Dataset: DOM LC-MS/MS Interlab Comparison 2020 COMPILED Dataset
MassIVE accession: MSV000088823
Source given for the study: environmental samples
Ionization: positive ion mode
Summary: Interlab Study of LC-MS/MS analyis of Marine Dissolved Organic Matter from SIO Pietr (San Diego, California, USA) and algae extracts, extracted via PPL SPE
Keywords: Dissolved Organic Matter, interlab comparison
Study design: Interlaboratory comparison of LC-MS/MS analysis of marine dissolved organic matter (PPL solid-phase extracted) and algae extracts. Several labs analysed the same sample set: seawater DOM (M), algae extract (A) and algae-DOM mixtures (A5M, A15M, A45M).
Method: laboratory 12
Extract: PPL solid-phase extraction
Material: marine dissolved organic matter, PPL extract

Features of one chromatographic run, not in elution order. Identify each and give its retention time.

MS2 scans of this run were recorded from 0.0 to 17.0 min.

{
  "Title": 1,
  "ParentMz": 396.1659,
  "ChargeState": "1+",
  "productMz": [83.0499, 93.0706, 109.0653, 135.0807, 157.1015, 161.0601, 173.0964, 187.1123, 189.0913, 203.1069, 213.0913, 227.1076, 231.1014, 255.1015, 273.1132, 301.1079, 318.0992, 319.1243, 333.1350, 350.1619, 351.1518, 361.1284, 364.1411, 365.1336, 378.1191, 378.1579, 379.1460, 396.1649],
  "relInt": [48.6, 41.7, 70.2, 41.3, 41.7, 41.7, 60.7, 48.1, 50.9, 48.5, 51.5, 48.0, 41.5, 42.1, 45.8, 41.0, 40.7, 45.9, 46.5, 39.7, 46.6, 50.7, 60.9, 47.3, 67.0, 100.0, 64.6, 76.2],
  "ann": ["C5H7O+", "C7H9+", "C7H9O+", "C9H11O+", "C12H13+", "C10H9O2+", "C12H13O+", "C13H15O+", "C12H13O2+", "C13H15O2+ (C6H11NO6 lost)", "C14H13O2+ (C5H13NO6 lost)", "C15H15O2+ (C4H11NO6 lost)", "C14H15O3+ (C5H11NO5 lost)", "C16H15O3+ (C3H11NO5 lost)", "C16H17O4+ (C3H9NO4 lost)", "C17H17O5+ (C2H9NO3 lost)", "C16H16NO6+ (C3H10O2 lost)", "", "C18H21O6+ (CH5NO2 lost)", "C18H24NO6+ (CH2O2 lost)", "", "C19H21O7+ (H2O + NH3 lost)", "C18H22NO7+ (CH4O lost)", "", "", "C19H24NO7+ (H2O lost)", "", "precursor"]
}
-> The ion is C19H26NO8+. (p = 0.99). Retention 4.64 min.

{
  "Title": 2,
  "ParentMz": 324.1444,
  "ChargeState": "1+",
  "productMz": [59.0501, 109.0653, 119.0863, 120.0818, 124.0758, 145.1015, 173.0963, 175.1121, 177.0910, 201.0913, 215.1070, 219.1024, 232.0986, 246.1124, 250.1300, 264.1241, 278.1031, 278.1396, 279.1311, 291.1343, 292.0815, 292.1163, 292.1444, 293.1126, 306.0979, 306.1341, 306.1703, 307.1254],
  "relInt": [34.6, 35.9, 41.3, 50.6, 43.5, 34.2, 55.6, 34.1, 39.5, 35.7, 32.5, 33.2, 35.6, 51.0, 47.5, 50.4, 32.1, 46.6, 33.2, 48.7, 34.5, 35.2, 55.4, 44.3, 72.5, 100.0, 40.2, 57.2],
  "ann": ["C3H7O+", "C7H9O+", "C9H11+", "C8H10N+", "C7H10NO+", "C11H13+ (C5H9NO6 lost)", "C12H13O+ (C4H9NO5 lost)", "C12H15O+ (C4H7NO5 lost)", "C11H13O2+ (C5H9NO4 lost)", "C13H13O2+ (C3H9NO4 lost)", "C14H15O2+ (C2H7NO4 lost)", "C13H15O3+ (C3H7NO3 lost)", "C13H14NO3+ (C3H8O3 lost)", "C14H16NO3+ (C2H6O3 lost)", "", "C14H18NO4+ (C2H4O2 lost)", "C14H16NO5+ (C2H6O lost)", "C15H20NO4+ (CH2O2 lost)", "", "", "", "", "", "", "", "C16H20NO5+ (H2O lost)", "", ""]
}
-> The ion is C16H22NO6+. (p = 1.00). Retention 4.55 min.

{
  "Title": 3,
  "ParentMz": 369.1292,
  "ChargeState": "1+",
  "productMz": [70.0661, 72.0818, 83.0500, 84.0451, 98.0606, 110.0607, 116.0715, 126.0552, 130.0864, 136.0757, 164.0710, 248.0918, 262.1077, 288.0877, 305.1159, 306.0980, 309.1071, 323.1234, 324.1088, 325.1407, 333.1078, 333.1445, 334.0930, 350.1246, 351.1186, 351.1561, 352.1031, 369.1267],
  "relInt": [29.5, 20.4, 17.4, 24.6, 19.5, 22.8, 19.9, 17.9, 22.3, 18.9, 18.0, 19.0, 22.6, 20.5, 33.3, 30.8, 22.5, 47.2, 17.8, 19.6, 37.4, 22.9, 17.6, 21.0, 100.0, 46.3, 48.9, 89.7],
  "ann": ["C4H8N+", "C4H10N+", "C5H7O+", "C4H6NO+", "C5H8NO+", "C6H8NO+", "C5H10NO2+", "C6H8NO2+", "C6H12NO2+", "C8H10NO+", "C9H10NO2+", "C13H14NO4+ (C3H7NO4 lost)", "C14H16NO4+ (C2H5NO4 lost)", "C15H14NO5+ (CH7NO3 lost)", "C15H17N2O5+ (CH2O2 + H2O lost)", "C15H16NO6+ (CH5NO2 lost)", "", "C15H19N2O6+ (CH2O2 lost)", "C15H18NO7+ (CH3NO lost)", "C15H21N2O6+ (CO2 lost)", "C16H17N2O6+ (2 H2O lost)", "", "C16H16NO7+ (H2O + NH3 lost)", "", "C16H19N2O7+ (H2O lost)", "", "C16H18NO8+ (NH3 lost)", "precursor"]
}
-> C16H21N2O8+ fits the precursor and fragments; [M+H]+ of C16H20N2O8. Structure not assigned. Retention 3.04 min.

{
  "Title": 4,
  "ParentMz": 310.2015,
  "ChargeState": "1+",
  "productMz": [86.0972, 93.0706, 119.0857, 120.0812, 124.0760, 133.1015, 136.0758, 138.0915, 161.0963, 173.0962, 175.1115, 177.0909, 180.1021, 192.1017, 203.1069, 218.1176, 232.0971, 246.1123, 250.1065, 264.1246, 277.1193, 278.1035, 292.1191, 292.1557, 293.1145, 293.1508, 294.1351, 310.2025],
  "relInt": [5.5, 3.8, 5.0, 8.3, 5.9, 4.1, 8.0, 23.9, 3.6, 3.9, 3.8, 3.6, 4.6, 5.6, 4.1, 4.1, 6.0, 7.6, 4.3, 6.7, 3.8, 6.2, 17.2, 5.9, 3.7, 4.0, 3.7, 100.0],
  "ann": ["C5H12N+", "C7H9+", "C9H11+ (C8H17NO4 lost)", "C8H10N+ (C9H18O4 lost)", "C7H10NO+ (C10H18O3 lost)", "", "C8H10NO+ (C9H18O3 lost)", "C8H12NO+ (C9H16O3 lost)", "C11H13O+ (C6H15NO3 lost)", "", "C12H15O+ (C5H13NO3 lost)", "C11H13O2+ (C6H15NO2 lost)", "C10H14NO2+ (C7H14O2 lost)", "C11H14NO2+ (C6H14O2 lost)", "", "", "", "", "", "", "", "", "", "", "", "", "", "precursor"]
}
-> The ion is C17H28NO4+. (p = 0.98). Retention 4.43 min.

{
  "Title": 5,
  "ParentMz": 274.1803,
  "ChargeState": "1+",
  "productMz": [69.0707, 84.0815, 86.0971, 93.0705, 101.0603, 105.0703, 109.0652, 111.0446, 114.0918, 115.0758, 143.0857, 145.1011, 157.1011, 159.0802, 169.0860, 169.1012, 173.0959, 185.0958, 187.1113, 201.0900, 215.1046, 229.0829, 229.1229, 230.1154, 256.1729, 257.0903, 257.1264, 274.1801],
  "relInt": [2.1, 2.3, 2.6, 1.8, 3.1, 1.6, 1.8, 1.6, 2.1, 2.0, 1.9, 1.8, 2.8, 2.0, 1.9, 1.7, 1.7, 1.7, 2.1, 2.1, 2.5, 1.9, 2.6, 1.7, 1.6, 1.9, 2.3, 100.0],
  "ann": ["C5H9+", "C5H10N+ (C12H14O2 lost)", "C5H12N+ (C12H12O2 lost)", "C7H9+ (C10H15NO2 lost)", "C5H9O2+ (C12H15N lost)", "C8H9+ (C9H15NO2 lost)", "C7H9O+ (C10H15NO lost)", "C6H7O2+ (C11H17N lost)", "C6H12NO+ (C11H12O lost)", "C6H11O2+ (C11H13N lost)", "C11H11+ (C6H13NO2 lost)", "C11H13+ (C6H11NO2 lost)", "C12H13+ (C5H11NO2 lost)", "C11H11O+ (C6H13NO lost)", "", "C13H13+ (C4H11NO2 lost)", "C12H13O+ (C5H11NO lost)", "C13H13O+ (C4H11NO lost)", "", "", "", "", "C15H17O2+ (C2H7N lost)", "", "", "", "", "precursor"]
}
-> The ion is C17H24NO2+. (p = 0.99). Retention 4.52 min.

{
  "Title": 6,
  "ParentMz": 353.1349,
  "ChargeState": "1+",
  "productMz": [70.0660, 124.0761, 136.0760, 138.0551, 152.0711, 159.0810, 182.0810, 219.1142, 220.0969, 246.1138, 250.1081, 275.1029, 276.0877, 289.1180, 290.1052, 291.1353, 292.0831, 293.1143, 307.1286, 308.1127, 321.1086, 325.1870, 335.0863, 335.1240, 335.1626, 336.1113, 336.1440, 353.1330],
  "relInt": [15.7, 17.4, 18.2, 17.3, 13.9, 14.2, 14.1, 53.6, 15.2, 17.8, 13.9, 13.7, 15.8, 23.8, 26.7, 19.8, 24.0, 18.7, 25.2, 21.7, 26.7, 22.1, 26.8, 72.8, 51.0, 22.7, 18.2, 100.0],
  "ann": ["C4H8N+", "C7H10NO+", "C8H10NO+", "C7H8NO2+", "C8H10NO2+", "C11H11O+ (C5H10N2O6 lost)", "C9H12NO3+ (C7H9NO4 lost)", "C12H15N2O2+ (C4H6O5 lost)", "C12H14NO3+ (C4H7NO4 lost)", "C14H16NO3+ (C2H5NO4 lost)", "C13H16NO4+ (C3H5NO3 lost)", "C14H15N2O4+ (C2H6O3 lost)", "C14H14NO5+ (C2H7NO2 lost)", "C15H17N2O4+ (CH2O2 + H2O lost)", "", "C15H19N2O4+ (CH2O3 lost)", "C14H14NO6+ (C2H7NO lost)", "C14H17N2O5+ (C2H4O2 lost)", "C15H19N2O5+ (CH2O2 lost)", "C15H18NO6+ (CH3NO lost)", "C15H17N2O6+ (CH4O lost)", "", "", "C16H19N2O6+ (H2O lost)", "", "", "", "precursor"]
}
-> The ion is C16H21N2O7+. (p = 0.95). Retention 3.42 min.

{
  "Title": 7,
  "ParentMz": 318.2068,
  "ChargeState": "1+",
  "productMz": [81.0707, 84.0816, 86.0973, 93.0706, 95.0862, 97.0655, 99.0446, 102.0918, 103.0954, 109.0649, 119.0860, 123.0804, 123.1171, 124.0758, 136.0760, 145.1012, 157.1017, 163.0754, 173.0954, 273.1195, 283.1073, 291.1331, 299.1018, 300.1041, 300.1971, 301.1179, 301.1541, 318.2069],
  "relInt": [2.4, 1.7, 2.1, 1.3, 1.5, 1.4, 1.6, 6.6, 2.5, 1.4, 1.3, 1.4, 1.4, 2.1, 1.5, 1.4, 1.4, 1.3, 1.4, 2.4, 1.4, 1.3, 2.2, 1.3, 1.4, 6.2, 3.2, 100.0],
  "ann": ["C6H9+", "C5H10N+", "C5H12N+", "C7H9+", "C7H11+", "C6H9O+", "C5H7O2+", "C5H12NO+", "", "C7H9O+", "C9H11+ (C10H17NO3 lost)", "", "C9H15+ (C10H13NO3 lost)", "C7H10NO+ (C12H18O2 lost)", "C8H10NO+ (C11H18O2 lost)", "C11H13+ (C8H15NO3 lost)", "C12H13+ (C7H15NO3 lost)", "C10H11O2+ (C9H17NO lost)", "", "", "", "", "", "", "C19H26NO2+ (H2O lost)", "", "", "precursor"]
}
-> The ion is C19H28NO3+. (p = 0.95). Retention 3.90 min.

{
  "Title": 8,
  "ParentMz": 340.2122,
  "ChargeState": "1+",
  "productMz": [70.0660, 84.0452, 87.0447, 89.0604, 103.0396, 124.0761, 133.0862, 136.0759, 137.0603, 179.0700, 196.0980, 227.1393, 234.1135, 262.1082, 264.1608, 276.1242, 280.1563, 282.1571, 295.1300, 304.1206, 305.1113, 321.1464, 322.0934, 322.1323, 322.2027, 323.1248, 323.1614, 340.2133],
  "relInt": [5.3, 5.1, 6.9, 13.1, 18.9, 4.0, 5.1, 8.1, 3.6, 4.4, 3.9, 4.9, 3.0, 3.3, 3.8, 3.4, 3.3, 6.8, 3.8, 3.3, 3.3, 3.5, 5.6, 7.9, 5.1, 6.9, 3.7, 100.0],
  "ann": ["C4H8N+", "C4H6NO+", "C4H7O2+", "", "C4H7O3+", "C7H10NO+", "", "C8H10NO+", "C8H9O2+", "C10H11O3+ (C8H19NO2 lost)", "C10H14NO3+ (C8H16O2 lost)", "", "", "", "C15H22NO3+ (C3H8O2 lost)", "", "C15H22NO4+ (C3H8O lost)", "", "", "", "", "", "", "", "C18H28NO4+ (H2O lost)", "", "", "precursor"]
}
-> The ion is C18H30NO5+. (p = 0.91). Retention 3.66 min.

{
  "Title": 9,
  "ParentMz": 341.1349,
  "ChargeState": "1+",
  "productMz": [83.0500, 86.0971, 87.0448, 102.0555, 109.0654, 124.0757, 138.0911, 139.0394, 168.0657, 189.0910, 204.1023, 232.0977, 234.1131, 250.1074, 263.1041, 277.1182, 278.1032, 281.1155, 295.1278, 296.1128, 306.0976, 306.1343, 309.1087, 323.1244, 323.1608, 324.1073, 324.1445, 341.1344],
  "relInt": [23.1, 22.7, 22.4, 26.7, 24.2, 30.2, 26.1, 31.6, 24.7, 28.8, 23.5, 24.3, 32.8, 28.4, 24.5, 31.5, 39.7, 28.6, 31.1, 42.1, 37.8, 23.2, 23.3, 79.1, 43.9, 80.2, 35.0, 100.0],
  "ann": ["C5H7O+", "C5H12N+", "C4H7O2+", "C4H8NO2+", "C7H9O+", "C7H10NO+", "C8H12NO+", "C7H7O3+", "C8H10NO3+ (C7H11NO4 lost)", "C12H13O2+ (C3H8N2O5 lost)", "C12H14NO2+ (C3H7NO5 lost)", "C13H14NO3+ (C2H7NO4 lost)", "C13H16NO3+ (C2H5NO4 lost)", "C13H16NO4+ (C2H5NO3 lost)", "C13H15N2O4+ (C2H6O3 lost)", "C14H17N2O4+ (CH2O2 + H2O lost)", "C14H16NO5+ (CH5NO2 lost)", "C13H17N2O5+ (C2H4O2 lost)", "", "C14H18NO6+ (CH3NO lost)", "C15H16NO6+ (H2O + NH3 lost)", "", "C14H17N2O6+ (CH4O lost)", "C15H19N2O6+ (H2O lost)", "", "C15H18NO7+ (NH3 lost)", "", "precursor"]
}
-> The ion is C15H21N2O7+. (p = 0.99). Retention 3.47 min.

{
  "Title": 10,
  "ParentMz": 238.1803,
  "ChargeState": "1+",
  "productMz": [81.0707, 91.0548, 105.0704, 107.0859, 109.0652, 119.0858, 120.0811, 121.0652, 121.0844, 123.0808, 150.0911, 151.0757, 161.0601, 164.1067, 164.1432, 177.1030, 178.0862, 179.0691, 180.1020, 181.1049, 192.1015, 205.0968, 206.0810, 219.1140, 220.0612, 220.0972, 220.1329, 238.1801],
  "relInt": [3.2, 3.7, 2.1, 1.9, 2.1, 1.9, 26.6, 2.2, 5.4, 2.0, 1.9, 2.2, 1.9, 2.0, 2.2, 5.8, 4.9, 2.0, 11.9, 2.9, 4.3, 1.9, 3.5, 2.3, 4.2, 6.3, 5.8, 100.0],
  "ann": ["C6H9+ (C8H15NO2 lost)", "C7H7+ (C7H17NO2 lost)", "C8H9+ (C6H15NO2 lost)", "C8H11+ (C6H13NO2 lost)", "C7H9O+ (C7H15NO lost)", "C9H11+ (C5H13NO2 lost)", "C8H10N+ (C6H14O2 lost)", "C8H9O+ (C6H15NO lost)", "", "", "C9H12NO+ (C5H12O lost)", "C9H11O2+ (C5H13N lost)", "", "C10H14NO+ (C4H10O lost)", "C11H18N+ (C3H6O2 lost)", "", "", "", "C10H14NO2+ (C4H10 lost)", "", "", "", "", "", "", "", "", "precursor"]
}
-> The ion is C14H24NO2+. (p = 0.93). Retention 3.92 min.

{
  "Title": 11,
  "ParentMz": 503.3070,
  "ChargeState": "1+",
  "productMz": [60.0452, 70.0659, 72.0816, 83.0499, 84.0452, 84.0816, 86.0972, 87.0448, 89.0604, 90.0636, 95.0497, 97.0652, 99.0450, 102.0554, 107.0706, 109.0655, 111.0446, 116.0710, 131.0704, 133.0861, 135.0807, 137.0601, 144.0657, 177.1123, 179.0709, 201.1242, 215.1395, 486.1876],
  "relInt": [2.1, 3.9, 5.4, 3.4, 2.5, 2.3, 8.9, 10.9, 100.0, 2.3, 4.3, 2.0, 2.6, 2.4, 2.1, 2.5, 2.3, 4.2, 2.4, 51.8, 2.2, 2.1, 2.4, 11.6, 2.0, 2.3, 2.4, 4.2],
  "ann": ["", "", "", "", "", "", "", "C4H7O2+", "C4H9O2+", "", "", "", "", "", "C4H11O3+", "", "", "", "C6H11O3+", "", "", "", "", "C8H17O4+", "", "", "", ""]
}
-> Formula C22H46O12, ion [M+H]+. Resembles undecaethylene glycol (OCCOCCOCCOCCOCCOCCOCCOCCOCCOCCOCCO) but not peak for peak; possibly an isomer. Retention 4.28 min.

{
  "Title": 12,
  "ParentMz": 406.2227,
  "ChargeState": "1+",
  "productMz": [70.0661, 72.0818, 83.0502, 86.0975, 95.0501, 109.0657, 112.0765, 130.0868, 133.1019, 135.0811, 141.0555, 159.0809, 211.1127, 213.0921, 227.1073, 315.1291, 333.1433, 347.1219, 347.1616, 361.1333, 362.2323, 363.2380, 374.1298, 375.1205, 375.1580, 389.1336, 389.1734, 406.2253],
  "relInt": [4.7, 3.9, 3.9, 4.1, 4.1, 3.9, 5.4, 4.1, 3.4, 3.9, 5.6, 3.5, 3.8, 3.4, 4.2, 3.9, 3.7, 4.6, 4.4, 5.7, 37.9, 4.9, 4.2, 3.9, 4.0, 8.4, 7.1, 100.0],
  "ann": ["", "", "C5H7O+", "", "C6H7O+", "C7H9O+", "", "", "", "C9H11O+", "C7H9O3+", "C11H11O+", "C15H15O+ (C7H17NO5 lost)", "C14H13O2+ (C8H19NO4 lost)", "C15H15O2+ (C7H17NO4 lost)", "", "", "", "", "", "C21H32NO4+ (CO2 lost)", "", "", "", "", "", "", "precursor"]
}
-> The ion is C22H32NO6+. (p = 0.90). Retention 4.46 min.

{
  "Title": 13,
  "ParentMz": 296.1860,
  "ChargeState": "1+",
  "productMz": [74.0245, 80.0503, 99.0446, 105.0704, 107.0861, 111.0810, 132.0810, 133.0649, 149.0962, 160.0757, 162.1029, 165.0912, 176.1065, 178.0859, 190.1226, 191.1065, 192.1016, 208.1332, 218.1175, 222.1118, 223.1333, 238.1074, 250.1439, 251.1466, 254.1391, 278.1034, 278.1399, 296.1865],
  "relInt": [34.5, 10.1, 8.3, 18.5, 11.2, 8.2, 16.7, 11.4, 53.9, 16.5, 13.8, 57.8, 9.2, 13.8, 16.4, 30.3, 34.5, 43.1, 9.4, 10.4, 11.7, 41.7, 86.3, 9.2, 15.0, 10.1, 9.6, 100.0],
  "ann": ["C2H4NO2+", "C5H6N+", "C5H7O2+ (C11H19NO2 lost)", "C8H9+ (C8H17NO4 lost)", "C8H11+ (C8H15NO4 lost)", "C7H11O+ (C9H15NO3 lost)", "C9H10N+ (C7H16O4 lost)", "C9H9O+ (C7H17NO3 lost)", "C10H13O+ (C6H13NO3 lost)", "C10H10NO+ (C6H16O3 lost)", "", "C10H13O2+ (C6H13NO2 lost)", "", "C10H12NO2+ (C6H14O2 lost)", "C12H16NO+ (C4H10O3 lost)", "C12H15O2+ (C4H11NO2 lost)", "C11H14NO2+ (C5H12O2 lost)", "C12H18NO2+ (C4H8O2 lost)", "C13H16NO2+ (C3H10O2 lost)", "", "C13H19O3+ (C3H7NO lost)", "C12H16NO4+ (C4H10 lost)", "C14H20NO3+ (C2H6O lost)", "", "C13H20NO4+ (C3H6 lost)", "", "", "precursor"]
}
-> The ion is C16H26NO4+. (p = 1.00). Retention 3.64 min.

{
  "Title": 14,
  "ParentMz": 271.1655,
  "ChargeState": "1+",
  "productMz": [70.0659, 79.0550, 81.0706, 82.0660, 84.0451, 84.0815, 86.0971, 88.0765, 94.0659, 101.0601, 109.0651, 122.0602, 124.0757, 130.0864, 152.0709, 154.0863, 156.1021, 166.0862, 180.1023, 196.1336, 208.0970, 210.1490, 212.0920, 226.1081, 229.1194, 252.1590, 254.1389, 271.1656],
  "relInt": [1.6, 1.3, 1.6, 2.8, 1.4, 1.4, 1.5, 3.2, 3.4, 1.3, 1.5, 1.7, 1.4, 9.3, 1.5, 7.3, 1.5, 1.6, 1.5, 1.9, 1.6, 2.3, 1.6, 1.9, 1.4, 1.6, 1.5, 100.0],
  "ann": ["C4H8N+", "C6H7+ (C7H16N2O4 lost)", "C6H9+ (C7H14N2O4 lost)", "C5H8N+ (C8H15NO4 lost)", "C4H6NO+ (C9H17NO3 lost)", "C5H10N+ (C8H13NO4 lost)", "C5H12N+ (C8H11NO4 lost)", "C4H10NO+ (C9H13NO3 lost)", "C6H8N+ (C7H15NO4 lost)", "C5H9O2+ (C8H14N2O2 lost)", "C7H9O+ (C6H14N2O3 lost)", "C7H8NO+ (C6H15NO3 lost)", "C7H10NO+ (C6H13NO3 lost)", "C6H12NO2+ (C7H11NO2 lost)", "C8H10NO2+ (C5H13NO2 lost)", "C8H12NO2+ (C5H11NO2 lost)", "C8H14NO2+ (C5H9NO2 lost)", "C9H12NO2+ (C4H11NO2 lost)", "C10H14NO2+ (C3H9NO2 lost)", "C11H18NO2+ (C2H5NO2 lost)", "C11H14NO3+ (C2H9NO lost)", "C12H20NO2+ (CH3NO2 lost)", "C10H14NO4+ (C3H9N lost)", "C11H16NO4+ (C2H7N lost)", "C10H17N2O4+ (C3H6 lost)", "", "C13H20NO4+ (NH3 lost)", "precursor"]
}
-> Ion formula probably C13H23N2O4+. (p = 0.52). Retention 3.75 min.

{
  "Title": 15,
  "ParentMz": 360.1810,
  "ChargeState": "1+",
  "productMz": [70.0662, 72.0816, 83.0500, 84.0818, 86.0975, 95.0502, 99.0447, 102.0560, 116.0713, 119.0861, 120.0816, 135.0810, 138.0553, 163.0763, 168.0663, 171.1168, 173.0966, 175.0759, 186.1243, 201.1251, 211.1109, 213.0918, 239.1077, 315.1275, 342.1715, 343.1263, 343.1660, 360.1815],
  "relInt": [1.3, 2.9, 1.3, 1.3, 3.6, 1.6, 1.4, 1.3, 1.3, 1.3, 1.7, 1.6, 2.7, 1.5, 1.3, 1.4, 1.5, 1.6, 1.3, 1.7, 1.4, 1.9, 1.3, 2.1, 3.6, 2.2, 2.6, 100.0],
  "ann": ["C4H8N+", "C4H10N+", "C5H7O+", "C5H10N+", "C5H12N+", "C6H7O+", "C5H7O2+", "C4H8NO2+", "C5H10NO2+", "C9H11+", "C8H10N+", "C9H11O+", "C7H8NO2+", "C10H11O2+ (C10H15NO3 lost)", "C8H10NO3+ (C12H16O2 lost)", "C13H15+ (C7H11NO5 lost)", "C12H13O+ (C8H13NO4 lost)", "C11H11O2+ (C9H15NO3 lost)", "", "", "", "C14H13O2+ (C6H13NO3 lost)", "C16H15O2+ (C4H11NO3 lost)", "", "C20H24NO4+ (H2O lost)", "", "", "precursor"]
}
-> Ion formula probably C20H26NO5+. (p = 0.72). Retention 4.22 min.

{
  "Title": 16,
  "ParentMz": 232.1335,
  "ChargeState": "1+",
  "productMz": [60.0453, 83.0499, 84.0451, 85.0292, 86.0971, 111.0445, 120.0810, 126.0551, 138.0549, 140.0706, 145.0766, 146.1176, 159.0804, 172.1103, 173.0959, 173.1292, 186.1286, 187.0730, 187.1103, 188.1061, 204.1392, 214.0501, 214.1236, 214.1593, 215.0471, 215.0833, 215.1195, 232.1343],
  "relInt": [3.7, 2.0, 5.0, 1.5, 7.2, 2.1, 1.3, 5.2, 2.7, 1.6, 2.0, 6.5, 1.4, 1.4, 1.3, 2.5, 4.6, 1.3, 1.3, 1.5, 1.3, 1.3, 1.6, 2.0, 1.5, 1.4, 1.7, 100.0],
  "ann": ["C2H6NO+ (C12H12O lost)", "C5H7O+ (C9H11NO lost)", "C4H6NO+ (C10H12O lost)", "C4H5O2+ (C10H13N lost)", "C5H12N+ (C9H6O2 lost)", "C6H7O2+ (C8H11N lost)", "C8H10N+ (C6H8O2 lost)", "C6H8NO2+ (C8H10 lost)", "C7H8NO2+ (C7H10 lost)", "C7H10NO2+ (C7H8 lost)", "", "", "C11H11O+ (C3H7NO lost)", "", "C12H13O+ (C2H5NO lost)", "", "C13H16N+ (CH2O2 lost)", "", "", "", "C13H18NO+ (CO lost)", "", "C14H16NO+ (H2O lost)", "", "", "", "", "precursor"]
}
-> The ion is C14H18NO2+. (p = 0.99). Retention 3.41 min.

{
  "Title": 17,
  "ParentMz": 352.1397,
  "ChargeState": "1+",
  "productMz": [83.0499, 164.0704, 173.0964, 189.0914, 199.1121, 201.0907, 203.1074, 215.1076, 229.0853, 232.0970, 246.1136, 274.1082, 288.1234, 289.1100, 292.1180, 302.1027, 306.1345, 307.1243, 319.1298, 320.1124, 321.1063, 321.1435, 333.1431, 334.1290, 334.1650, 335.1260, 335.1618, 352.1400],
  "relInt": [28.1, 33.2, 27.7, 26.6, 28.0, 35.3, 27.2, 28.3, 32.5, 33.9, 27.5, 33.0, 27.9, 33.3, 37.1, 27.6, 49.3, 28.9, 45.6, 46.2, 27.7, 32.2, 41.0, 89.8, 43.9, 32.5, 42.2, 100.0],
  "ann": ["C5H7O+", "C9H10NO2+ (C8H12O5 lost)", "C12H13O+ (C5H9NO6 lost)", "C12H13O2+ (C5H9NO5 lost)", "C14H15O+ (C3H7NO6 lost)", "C13H13O2+ (C4H9NO5 lost)", "C13H15O2+ (C4H7NO5 lost)", "C14H15O2+ (C3H7NO5 lost)", "", "C13H14NO3+ (C4H8O4 lost)", "C14H16NO3+ (C3H6O4 lost)", "C15H16NO4+ (C2H6O3 lost)", "C16H18NO4+ (CH2O2 + H2O lost)", "", "C15H18NO5+ (C2H4O2 lost)", "C16H16NO5+ (CH6O2 lost)", "C16H20NO5+ (CH2O2 lost)", "", "", "C16H18NO6+ (CH4O lost)", "", "", "", "C17H20NO6+ (H2O lost)", "", "", "", "precursor"]
}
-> The ion is C17H22NO7+. (p = 0.97). Retention 4.49 min.

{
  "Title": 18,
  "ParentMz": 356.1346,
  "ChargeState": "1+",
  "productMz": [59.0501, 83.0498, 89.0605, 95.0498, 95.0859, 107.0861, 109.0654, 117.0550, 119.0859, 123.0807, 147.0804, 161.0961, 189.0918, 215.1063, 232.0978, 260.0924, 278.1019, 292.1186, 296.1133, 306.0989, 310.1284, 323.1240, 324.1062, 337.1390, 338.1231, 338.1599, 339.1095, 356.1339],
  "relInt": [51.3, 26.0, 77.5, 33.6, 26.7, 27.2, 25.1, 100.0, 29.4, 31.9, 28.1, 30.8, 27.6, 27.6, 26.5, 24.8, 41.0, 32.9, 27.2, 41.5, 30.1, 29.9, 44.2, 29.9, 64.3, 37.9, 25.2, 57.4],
  "ann": ["C3H7O+", "C5H7O+", "C4H9O2+", "C6H7O+", "C7H11+", "C8H11+", "C7H9O+", "C5H9O3+", "C9H11+", "", "C10H11O+", "C11H13O+ (C5H9NO7 lost)", "C12H13O2+ (C4H9NO6 lost)", "C14H15O2+ (C2H7NO6 lost)", "C13H14NO3+ (C3H8O5 lost)", "C14H14NO4+ (C2H8O4 lost)", "C14H16NO5+ (C2H6O3 lost)", "C15H18NO5+ (CH2O2 + H2O lost)", "C14H18NO6+ (C2H4O2 lost)", "C15H16NO6+ (CH6O2 lost)", "C15H20NO6+ (CH2O2 lost)", "", "", "", "C16H20NO7+ (H2O lost)", "", "C16H19O8+ (NH3 lost)", "precursor"]
}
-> Ion formula probably C16H22NO8+. (p = 0.84). Retention 4.32 min.

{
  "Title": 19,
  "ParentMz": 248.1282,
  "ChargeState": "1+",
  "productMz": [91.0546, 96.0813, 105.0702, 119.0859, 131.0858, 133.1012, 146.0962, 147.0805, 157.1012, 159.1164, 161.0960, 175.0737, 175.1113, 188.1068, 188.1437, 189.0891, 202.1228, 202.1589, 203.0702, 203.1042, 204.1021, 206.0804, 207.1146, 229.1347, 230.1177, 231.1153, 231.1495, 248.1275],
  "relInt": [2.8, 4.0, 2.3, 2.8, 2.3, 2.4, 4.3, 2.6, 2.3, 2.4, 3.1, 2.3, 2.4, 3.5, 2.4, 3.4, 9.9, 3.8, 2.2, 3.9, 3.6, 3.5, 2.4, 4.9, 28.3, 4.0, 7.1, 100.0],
  "ann": ["C7H7+ (C7H11NO3 lost)", "C6H10N+ (C8H8O3 lost)", "C8H9+ (C6H9NO3 lost)", "C9H11+ (C5H7NO3 lost)", "C10H11+ (C4H7NO3 lost)", "", "C10H12N+ (C4H6O3 lost)", "C10H11O+ (C4H7NO2 lost)", "C12H13+ (C2H5NO3 lost)", "", "C11H13O+ (C3H5NO2 lost)", "", "", "C12H14NO+ (C2H4O2 lost)", "", "", "C13H16NO+ (CH2O2 lost)", "", "C12H11O3+ (C2H7N lost)", "", "C12H14NO2+ (C2H4O lost)", "", "", "", "C14H16NO2+ (H2O lost)", "", "", "precursor"]
}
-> The ion is C14H18NO3+. (p = 0.99). Retention 4.06 min.

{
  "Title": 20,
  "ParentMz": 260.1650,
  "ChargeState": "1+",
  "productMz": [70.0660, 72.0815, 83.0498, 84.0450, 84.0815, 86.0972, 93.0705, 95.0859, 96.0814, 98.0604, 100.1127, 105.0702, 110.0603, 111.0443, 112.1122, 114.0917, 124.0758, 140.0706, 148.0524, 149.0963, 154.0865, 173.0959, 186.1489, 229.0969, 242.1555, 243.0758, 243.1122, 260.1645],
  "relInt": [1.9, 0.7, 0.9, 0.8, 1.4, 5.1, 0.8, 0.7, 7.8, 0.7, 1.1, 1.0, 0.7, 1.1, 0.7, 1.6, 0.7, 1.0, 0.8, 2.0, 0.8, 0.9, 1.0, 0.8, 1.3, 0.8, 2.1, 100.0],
  "ann": ["C4H8N+ (C12H14O2 lost)", "C4H10N+ (C12H12O2 lost)", "C5H7O+ (C11H15NO lost)", "C4H6NO+ (C12H16O lost)", "C5H10N+ (C11H12O2 lost)", "C5H12N+ (C11H10O2 lost)", "C7H9+ (C9H13NO2 lost)", "C7H11+ (C9H11NO2 lost)", "C6H10N+ (C10H12O2 lost)", "C5H8NO+ (C11H14O lost)", "C6H14N+ (C10H8O2 lost)", "C8H9+ (C8H13NO2 lost)", "C6H8NO+ (C10H14O lost)", "C6H7O2+ (C10H15N lost)", "C7H14N+ (C9H8O2 lost)", "C6H12NO+ (C10H10O lost)", "C7H10NO+ (C9H12O lost)", "C7H10NO2+ (C9H12 lost)", "C9H8O2+•", "C10H13O+ (C6H9NO lost)", "C8H12NO2+ (C8H10 lost)", "C12H13O+ (C4H9NO lost)", "", "", "C16H20NO+ (H2O lost)", "", "", "precursor"]
}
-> The ion is C16H22NO2+. (p = 1.00). Retention 3.39 min.
